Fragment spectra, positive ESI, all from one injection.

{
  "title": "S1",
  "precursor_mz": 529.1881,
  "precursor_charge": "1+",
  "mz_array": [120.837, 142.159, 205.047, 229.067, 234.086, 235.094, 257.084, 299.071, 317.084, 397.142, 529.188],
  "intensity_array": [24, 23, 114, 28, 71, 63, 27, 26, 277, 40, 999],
  "ion": ["", "", "C9H10NaO4+", "C8H14NaO6+", "C11H15NaO4+•", "C11H16NaO4+", "", "", "C11H18NaO9+", "", "precursor"]
}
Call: Likely formula C22H34O13 ([M+Na]+, ion C22H34NaO13+). (p = 0.92). tR 133 s.

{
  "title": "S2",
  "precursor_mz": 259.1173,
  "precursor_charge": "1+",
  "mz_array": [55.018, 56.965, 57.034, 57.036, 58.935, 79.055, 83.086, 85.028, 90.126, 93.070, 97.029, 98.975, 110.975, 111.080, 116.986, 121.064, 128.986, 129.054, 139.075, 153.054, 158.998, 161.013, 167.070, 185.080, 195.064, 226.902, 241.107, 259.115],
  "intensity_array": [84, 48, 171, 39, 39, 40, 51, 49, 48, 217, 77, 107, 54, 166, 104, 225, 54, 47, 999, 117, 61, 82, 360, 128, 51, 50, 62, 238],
  "ion": ["C3H3O+", "", "C3H5O+", "", "", "", "C6H11+", "C4H5O2+", "", "C7H9+", "C5H5O2+", "", "", "C7H11O+", "", "C8H9O+", "", "C6H9O3+", "C8H11O2+", "C8H9O3+", "", "", "C9H11O3+ loss of C3H8O3", "C9H13O4+ loss of C3H6O2", "C10H11O4+ loss of C2H8O2", "", "C12H17O5+ loss of H2O", "precursor"]
}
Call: Likely formula C12H18O6 ([M+H]+, ion C12H19O6+). (p = 0.82). tR 119 s.

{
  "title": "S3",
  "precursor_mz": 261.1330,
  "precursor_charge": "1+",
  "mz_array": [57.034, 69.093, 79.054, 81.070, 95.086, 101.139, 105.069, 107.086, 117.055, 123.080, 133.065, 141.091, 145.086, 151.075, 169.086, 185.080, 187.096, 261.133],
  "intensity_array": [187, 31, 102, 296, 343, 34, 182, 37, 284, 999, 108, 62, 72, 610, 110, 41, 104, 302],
  "ion": ["C3H5O+", "", "C6H7+", "C6H9+", "C7H11+", "", "C8H9+", "", "C5H9O3+", "C8H11O+", "C9H9O+", "C8H13O2+", "C7H13O3+", "C9H11O2+", "C9H13O3+ loss of C3H8O3", "C9H13O4+ loss of C3H8O2", "C9H15O4+ loss of C3H6O2", "precursor"]
}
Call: The ion is C12H21O6+. (p = 0.99). tR 133 s.

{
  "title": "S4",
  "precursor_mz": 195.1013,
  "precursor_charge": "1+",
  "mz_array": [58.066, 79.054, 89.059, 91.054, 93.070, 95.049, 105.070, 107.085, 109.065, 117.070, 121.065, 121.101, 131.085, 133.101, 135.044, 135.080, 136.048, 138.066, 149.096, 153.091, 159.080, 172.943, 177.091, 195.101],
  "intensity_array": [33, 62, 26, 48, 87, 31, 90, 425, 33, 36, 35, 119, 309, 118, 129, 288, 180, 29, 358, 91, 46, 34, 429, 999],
  "ion": ["", "C6H7+", "", "C7H7+", "C7H9+", "C6H7O+", "C8H9+ loss of C3H6O3", "C8H11+ loss of C3H4O3", "C7H9O+ loss of C4H6O2", "C9H9+ loss of C2H6O3", "C8H9O+ loss of C3H6O2", "", "C10H11+ loss of CH2O2 + H2O", "C10H13+ loss of CH2O3", "C8H7O2+ loss of C3H8O", "C9H11O+ loss of C2H4O2", "", "", "C10H13O+ loss of CH2O2", "", "C11H11O+ loss of 2 H2O", "", "C11H13O2+ loss of H2O", "precursor"]
}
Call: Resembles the [M+H]+ spectrum of Loliolide (CC1(C)CC(O)CC2(C)OC(=O)C=C12, m/z 197.1172); the precursor differs by -H2. (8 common, 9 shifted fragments) That gives C11H14O3 ([M+H]+). Reads as two fewer hydrogens (one more ring or double bond). Treat the relationship as a lead only. tR 67 s.

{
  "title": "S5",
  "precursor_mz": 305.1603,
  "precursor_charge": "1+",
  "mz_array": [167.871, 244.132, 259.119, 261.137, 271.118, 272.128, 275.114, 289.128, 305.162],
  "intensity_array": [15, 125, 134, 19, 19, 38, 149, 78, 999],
  "ion": ["", "C13H16N4O+•", "C13H15N4O2+ loss of C2H6O", "", "", "", "C13H15N4O3+ loss of C2H6", "C14H17N4O3+ loss of CH4", "precursor"]
}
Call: Likely formula C15H20N4O3 ([M+H]+, ion C15H21N4O3+). (p = 0.95). tR 147 s.
Possible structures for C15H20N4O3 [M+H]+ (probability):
20% COc1cc(Cc2c(C)nc(N)nc2N)cc(OC)c1OC
6% COc1cc(Nc2cc(N(C)C)ncn2)cc(OC)c1OC
6% CNc1ncc(Cc2cc(OC)c(OC)c(OC)c2)c(N)n1
68% not listed

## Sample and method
Source given for the study: environmental samples
Instrument: Q Exactive
Preparation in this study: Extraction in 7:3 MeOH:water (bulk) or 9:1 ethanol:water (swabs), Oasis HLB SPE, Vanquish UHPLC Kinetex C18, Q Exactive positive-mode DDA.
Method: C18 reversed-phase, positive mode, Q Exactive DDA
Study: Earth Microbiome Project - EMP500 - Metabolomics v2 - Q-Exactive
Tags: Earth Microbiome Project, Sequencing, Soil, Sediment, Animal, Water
